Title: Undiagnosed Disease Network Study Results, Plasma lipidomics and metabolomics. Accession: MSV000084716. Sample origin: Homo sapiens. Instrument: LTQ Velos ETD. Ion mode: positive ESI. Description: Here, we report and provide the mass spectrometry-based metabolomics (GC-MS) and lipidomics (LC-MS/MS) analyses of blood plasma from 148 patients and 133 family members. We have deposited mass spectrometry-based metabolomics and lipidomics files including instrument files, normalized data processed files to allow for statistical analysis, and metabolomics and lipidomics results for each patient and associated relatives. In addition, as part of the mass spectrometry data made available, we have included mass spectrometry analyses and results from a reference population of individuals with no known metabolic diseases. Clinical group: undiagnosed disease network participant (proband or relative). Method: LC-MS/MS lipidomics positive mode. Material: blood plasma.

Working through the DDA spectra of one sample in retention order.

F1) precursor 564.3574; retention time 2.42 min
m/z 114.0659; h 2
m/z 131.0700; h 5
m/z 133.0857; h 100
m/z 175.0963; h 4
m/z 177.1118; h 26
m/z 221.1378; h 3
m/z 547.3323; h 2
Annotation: dodecaethylene glycol, OCCOCCOCCOCCOCCOCCOCCOCCOCCOCCOCCOCCO; C24H50O13, [M+NH4]+. No standard was run. Class: Organooxygen compounds. Estimated probability 0.92.
Possible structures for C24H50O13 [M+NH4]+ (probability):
  dodecaethylene glycol, OCCOCCOCCOCCOCCOCCOCCOCCOCCOCCOCCOCCO: 0.92
  none of these: 0.08
Assigned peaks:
  131.0700 C6H11O3+
  133.0857 C6H13O3+ (piece *CCOCCOCCO)
  177.1118 C8H17O4+ (piece *CCOCCOCCOCCO)

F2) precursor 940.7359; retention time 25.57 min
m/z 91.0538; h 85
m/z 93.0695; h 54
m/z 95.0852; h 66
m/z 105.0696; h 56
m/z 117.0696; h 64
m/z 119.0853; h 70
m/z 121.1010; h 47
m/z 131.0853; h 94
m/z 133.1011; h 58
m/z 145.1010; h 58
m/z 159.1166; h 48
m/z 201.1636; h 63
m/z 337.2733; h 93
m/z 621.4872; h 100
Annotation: [M+NH4]+ of TG 58:12, C61H94O6 (rule-based lipid annotation).
Assigned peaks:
  91.0538 C7H7+
  93.0695 C7H9+
  95.0852 C7H11+
  105.0696 C8H9+
  117.0696 C9H9+
  119.0853 C9H11+
  121.1010 C9H13+
  131.0853 C10H11+
  133.1011 C10H13+
  145.1010 C11H13+
  159.1166 C12H15+
  201.1636 C15H21+
  337.2733 C21H37O3+
  621.4872 C41H65O4+

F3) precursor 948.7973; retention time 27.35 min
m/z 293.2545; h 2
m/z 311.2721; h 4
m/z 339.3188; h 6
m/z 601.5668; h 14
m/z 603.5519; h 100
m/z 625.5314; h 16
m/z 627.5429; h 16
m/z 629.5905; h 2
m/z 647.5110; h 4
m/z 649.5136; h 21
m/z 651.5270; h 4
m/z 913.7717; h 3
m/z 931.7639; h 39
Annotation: Best ion formula, uncertain: C61H106NO6+.
Assigned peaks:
  311.2721 C23H35+
  601.5668 C44H73+
  603.5519 C36H75O6+

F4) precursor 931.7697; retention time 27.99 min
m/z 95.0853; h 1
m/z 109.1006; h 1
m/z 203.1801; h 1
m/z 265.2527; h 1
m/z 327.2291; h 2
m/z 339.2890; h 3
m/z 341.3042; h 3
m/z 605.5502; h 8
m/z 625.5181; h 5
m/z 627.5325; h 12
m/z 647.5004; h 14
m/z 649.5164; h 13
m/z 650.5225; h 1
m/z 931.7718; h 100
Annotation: Ion C59H104NaO6+, likely [M+Na]+ of C59H104O6; structure open. Class: Glycerolipids. Estimated probability 0.99.
Assigned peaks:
  95.0853 C7H11+
  109.1006 C8H13+
  265.2527 C18H33O+
  327.2291 C20H32NaO2+
  339.2890 C21H39O3+
  341.3042 C21H41O3+
  605.5502 C39H73O4+
  647.5004 C41H68NaO4+
  931.7718 precursor

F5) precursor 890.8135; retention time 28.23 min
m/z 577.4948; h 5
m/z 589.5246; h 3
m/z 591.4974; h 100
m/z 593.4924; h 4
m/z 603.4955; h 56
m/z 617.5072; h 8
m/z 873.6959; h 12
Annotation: Best ion formula, uncertain: C56H108NO6+.
Assigned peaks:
  591.4974 C37H67O5+
